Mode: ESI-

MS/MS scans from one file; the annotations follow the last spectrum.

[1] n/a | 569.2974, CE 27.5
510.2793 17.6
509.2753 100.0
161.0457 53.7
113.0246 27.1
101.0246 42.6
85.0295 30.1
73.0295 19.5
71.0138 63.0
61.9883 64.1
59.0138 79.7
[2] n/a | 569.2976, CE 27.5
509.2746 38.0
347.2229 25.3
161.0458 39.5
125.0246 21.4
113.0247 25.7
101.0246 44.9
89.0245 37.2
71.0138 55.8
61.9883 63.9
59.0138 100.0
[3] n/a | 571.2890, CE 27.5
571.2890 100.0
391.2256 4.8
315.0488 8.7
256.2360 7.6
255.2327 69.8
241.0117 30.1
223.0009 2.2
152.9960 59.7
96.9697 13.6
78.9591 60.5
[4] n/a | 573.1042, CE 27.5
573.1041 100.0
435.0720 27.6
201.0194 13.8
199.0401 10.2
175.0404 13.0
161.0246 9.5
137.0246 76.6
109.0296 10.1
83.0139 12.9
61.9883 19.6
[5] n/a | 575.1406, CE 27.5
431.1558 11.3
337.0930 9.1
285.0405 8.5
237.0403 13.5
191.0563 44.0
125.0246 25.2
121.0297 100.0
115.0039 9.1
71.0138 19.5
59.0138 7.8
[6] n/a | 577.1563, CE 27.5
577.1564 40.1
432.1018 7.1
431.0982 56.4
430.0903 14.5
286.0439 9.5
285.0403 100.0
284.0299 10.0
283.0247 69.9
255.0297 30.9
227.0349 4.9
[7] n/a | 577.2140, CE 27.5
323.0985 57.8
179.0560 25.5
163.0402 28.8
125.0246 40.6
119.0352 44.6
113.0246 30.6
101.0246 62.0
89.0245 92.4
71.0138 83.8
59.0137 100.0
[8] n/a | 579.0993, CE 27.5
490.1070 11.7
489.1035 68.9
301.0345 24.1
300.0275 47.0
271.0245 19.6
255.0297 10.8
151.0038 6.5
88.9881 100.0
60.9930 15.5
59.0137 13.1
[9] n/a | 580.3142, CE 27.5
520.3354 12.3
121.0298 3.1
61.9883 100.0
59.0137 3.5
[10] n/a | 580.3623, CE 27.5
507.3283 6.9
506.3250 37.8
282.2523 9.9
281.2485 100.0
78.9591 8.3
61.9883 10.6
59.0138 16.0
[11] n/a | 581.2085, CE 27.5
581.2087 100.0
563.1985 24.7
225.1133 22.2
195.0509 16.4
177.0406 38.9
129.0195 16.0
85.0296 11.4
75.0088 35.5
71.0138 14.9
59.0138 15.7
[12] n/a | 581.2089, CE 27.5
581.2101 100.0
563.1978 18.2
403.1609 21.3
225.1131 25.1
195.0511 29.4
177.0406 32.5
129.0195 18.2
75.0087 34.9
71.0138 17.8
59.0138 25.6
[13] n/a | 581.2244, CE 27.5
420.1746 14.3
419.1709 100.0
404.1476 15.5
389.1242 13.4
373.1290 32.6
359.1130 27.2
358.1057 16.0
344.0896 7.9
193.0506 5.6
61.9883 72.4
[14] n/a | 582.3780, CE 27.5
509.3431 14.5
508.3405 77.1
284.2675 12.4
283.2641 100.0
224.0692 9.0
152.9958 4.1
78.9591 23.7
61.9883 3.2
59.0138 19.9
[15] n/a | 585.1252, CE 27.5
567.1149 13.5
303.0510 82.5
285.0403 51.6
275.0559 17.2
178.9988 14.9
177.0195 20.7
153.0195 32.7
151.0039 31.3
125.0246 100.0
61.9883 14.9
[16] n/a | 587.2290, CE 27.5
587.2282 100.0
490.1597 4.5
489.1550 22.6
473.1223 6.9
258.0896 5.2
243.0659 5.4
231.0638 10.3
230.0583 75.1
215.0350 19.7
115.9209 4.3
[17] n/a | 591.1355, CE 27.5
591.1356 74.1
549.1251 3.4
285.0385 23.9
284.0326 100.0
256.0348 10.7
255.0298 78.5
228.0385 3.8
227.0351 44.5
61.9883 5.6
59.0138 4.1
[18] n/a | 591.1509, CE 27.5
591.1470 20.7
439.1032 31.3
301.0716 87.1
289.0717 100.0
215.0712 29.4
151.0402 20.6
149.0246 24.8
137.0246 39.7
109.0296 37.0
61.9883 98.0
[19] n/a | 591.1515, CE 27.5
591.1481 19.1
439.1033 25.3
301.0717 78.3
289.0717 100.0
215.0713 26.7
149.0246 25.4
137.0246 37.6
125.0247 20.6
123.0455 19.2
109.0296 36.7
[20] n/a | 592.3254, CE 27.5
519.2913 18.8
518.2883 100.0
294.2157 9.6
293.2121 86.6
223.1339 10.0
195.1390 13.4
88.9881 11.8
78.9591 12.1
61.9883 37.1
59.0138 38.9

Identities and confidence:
1 (569.2974): Composition C29H45O11-; not identified further.
Peak assignments: m/z 509.2753 C27H41O9- (C2H4O2 lost); m/z 161.0457 C6H9O5-; m/z 113.0246 C5H5O3-; m/z 101.0246 C4H5O3-; m/z 85.0295 C4H5O2-; m/z 73.0295 C3H5O2-; m/z 71.0138 C3H3O2-; m/z 59.0138 C2H3O2-
2 (569.2976): Composition C29H45O11-; not identified further.
Peak assignments: m/z 509.2746 C27H41O9- (C2H4O2 lost); m/z 347.2229 C21H31O4-; m/z 161.0458 C6H9O5-; m/z 125.0246 C6H5O3-; m/z 113.0247 C5H5O3-; m/z 101.0246 C4H5O3-; m/z 89.0245 C3H5O3-; m/z 71.0138 C3H3O2-; m/z 59.0138 C2H3O2-
3 (571.2890): LPI 16:0, C25H49O12P, [M-H]-; lysophosphatidylinositol by its class-specific fragments.
Peak assignments: m/z 571.2890 C25H48O12P- precursor; m/z 391.2256 C19H36O6P-; m/z 315.0488 C9H16O10P-; m/z 255.2327 C16H31O2-; m/z 241.0117 C6H10O8P-; m/z 152.9960 C3H6O5P-; m/z 96.9697 H2O4P-; m/z 78.9591 O3P-
4 (573.1042): Composition C30H21O12-; not identified further.
Peak assignments: m/z 573.1041 C30H21O12- precursor; m/z 435.0720 C23H15O9-; m/z 199.0401 C12H7O3-; m/z 175.0404 C10H7O3-; m/z 161.0246 C9H5O3-; m/z 137.0246 C7H5O3-; m/z 109.0296 C6H5O2-; m/z 83.0139 C4H3O2-
5 (575.1406): C27H27O14- fits the precursor and fragments; [M-H]- of C27H28O14. Structure not assigned.
Peak assignments: m/z 337.0930 C16H17O8-; m/z 285.0405 C15H9O6-; m/z 237.0403 C11H9O6-; m/z 191.0563 C7H11O6-; m/z 125.0246 C6H5O3-; m/z 121.0297 C7H5O2-; m/z 115.0039 C4H3O4-; m/z 71.0138 C3H3O2-; m/z 59.0138 C2H3O2-
6 (577.1563): Kaempferitrin, C27H30O14, [M-H]-, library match (level 2). SMILES CC1OC(Oc2cc(O)c3c(=O)c(OC4OC(C)C(O)C(O)C4O)c(-c4ccc(O)cc4)oc3c2)C(O)C(O)C1O Isomers are not excluded. Class: Phenylpropanoids and polyketides / Flavonoids.
Peak assignments: m/z 577.1564 C27H29O14- precursor; m/z 431.0982 C21H19O10-; m/z 430.0903 C21H18O10-•; m/z 285.0403 C15H9O6-; m/z 227.0349 C13H7O4-
7 (577.2140): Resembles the [M-H]- spectrum of 2-(4-Methoxyphenyl)ethyl 6-O-alpha-L-arabinopyranosyl-beta-D-glucopyranoside (COc1ccc(CCOC2OC(COC3OCC(O)C(O)C3O)C(O)C(O)C2O)cc1, m/z 445.1715); the precursor differs by +C5H8O4. 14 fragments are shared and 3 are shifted. Likely C25H38O15, observed as [M-H]-. The scaffold is a hypothesis.
Peak assignments: m/z 323.0985 C12H19O10-; m/z 125.0246 C6H5O3-; m/z 119.0352 C4H7O4-; m/z 113.0246 C5H5O3-; m/z 101.0246 C4H5O3-; m/z 89.0245 C3H5O3-; m/z 71.0138 C3H3O2-; m/z 59.0137 C2H3O2-
8 (579.0993): Composition C25H23O16-; not identified further. Class: Flavonoids.
Peak assignments: m/z 489.1035 C23H21O12- (C2H2O4 lost); m/z 301.0345 C15H9O7-; m/z 300.0275 C15H8O7-•; m/z 88.9881 C2HO4-; m/z 60.9930 CHO3-; m/z 59.0137 C2H3O2-
9 (580.3142): Not annotated.
10 (580.3623): Composition C28H55NO9P-; not identified further. Class: Glycerophospholipids.
Peak assignments: m/z 506.3250 C25H49NO7P- (C3H6O2 lost); m/z 281.2485 C18H33O2-; m/z 78.9591 O3P-; m/z 59.0138 C2H3O2-
11 (581.2085): Composition C24H37O16-; not identified further.
Peak assignments: m/z 581.2087 C24H37O16- precursor; m/z 563.1985 C24H35O15- (H2O lost); m/z 225.1133 C12H17O4-; m/z 195.0509 C6H11O7-; m/z 177.0406 C6H9O6-; m/z 129.0195 C5H5O4-; m/z 85.0296 C4H5O2-; m/z 75.0088 C2H3O3-; m/z 71.0138 C3H3O2-; m/z 59.0138 C2H3O2-
12 (581.2089): Composition C24H37O16-; not identified further.
Peak assignments: m/z 581.2101 C24H37O16- precursor; m/z 563.1978 C24H35O15- (H2O lost); m/z 403.1609 C18H27O10-; m/z 225.1131 C12H17O4-; m/z 195.0511 C6H11O7-; m/z 177.0406 C6H9O6-; m/z 129.0195 C5H5O4-; m/z 75.0087 C2H3O3-; m/z 71.0138 C3H3O2-; m/z 59.0138 C2H3O2-
13 (581.2244): Composition C28H37O13-; not identified further.
Peak assignments: m/z 419.1709 C22H27O8-; m/z 404.1476 C21H24O8-•; m/z 389.1242 C20H21O8-; m/z 373.1290 C20H21O7-; m/z 359.1130 C19H19O7-; m/z 358.1057 C19H18O7-•; m/z 193.0506 C10H9O4-
14 (582.3780): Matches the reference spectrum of LPC 18:0: C26H54NO7P, ion [M+CH3COO]-. Class: lysophosphatidylcholine.
Peak assignments: m/z 508.3405 C25H51NO7P- (C3H6O2 lost); m/z 283.2641 C18H35O2-; m/z 224.0692 C7H15NO5P-; m/z 152.9958 C3H6O5P-; m/z 78.9591 O3P-
15 (585.1252): Composition C28H25O14-; not identified further. Class: Flavonoids.
Peak assignments: m/z 567.1149 C28H23O13- (H2O lost); m/z 303.0510 C15H11O7-; m/z 285.0403 C15H9O6-; m/z 275.0559 C14H11O6-; m/z 177.0195 C9H5O4-; m/z 153.0195 C7H5O4-; m/z 125.0246 C6H5O3-
16 (587.2290): Unassigned.
17 (591.1355): Ion C27H27O15-, likely [M-H]- of C27H28O15; structure open. Class: Flavonoids.
Peak assignments: m/z 591.1356 C27H27O15- precursor; m/z 284.0326 C15H8O6-•; m/z 227.0351 C13H7O4-; m/z 59.0138 C2H3O2-
18 (591.1509): Composition C31H27O12-; not identified further. Class: Flavonoids.
Peak assignments: m/z 591.1470 C31H27O12- precursor; m/z 439.1032 C23H19O9-; m/z 301.0716 C16H13O6-; m/z 289.0717 C15H13O6-; m/z 215.0712 C13H11O3-; m/z 151.0402 C8H7O3-; m/z 149.0246 C8H5O3-; m/z 137.0246 C7H5O3-; m/z 109.0296 C6H5O2-
19 (591.1515): Composition C31H27O12-; not identified further. Class: Flavonoids.
Peak assignments: m/z 591.1481 C31H27O12- precursor; m/z 439.1033 C23H19O9-; m/z 301.0717 C16H13O6-; m/z 289.0717 C15H13O6-; m/z 215.0713 C13H11O3-; m/z 149.0246 C8H5O3-; m/z 137.0246 C7H5O3-; m/z 125.0247 C6H5O3-; m/z 123.0455 C7H7O2-; m/z 109.0296 C6H5O2-
20 (592.3254): Composition C28H51NO10P-; not identified further. Class: Glycerophospholipids.
Peak assignments: m/z 518.2883 C25H45NO8P- (C3H6O2 lost); m/z 293.2121 C18H29O3-; m/z 223.1339 C13H19O3-; m/z 195.1390 C12H19O2-; m/z 88.9881 C2HO4-; m/z 78.9591 O3P-; m/z 59.0138 C2H3O2-
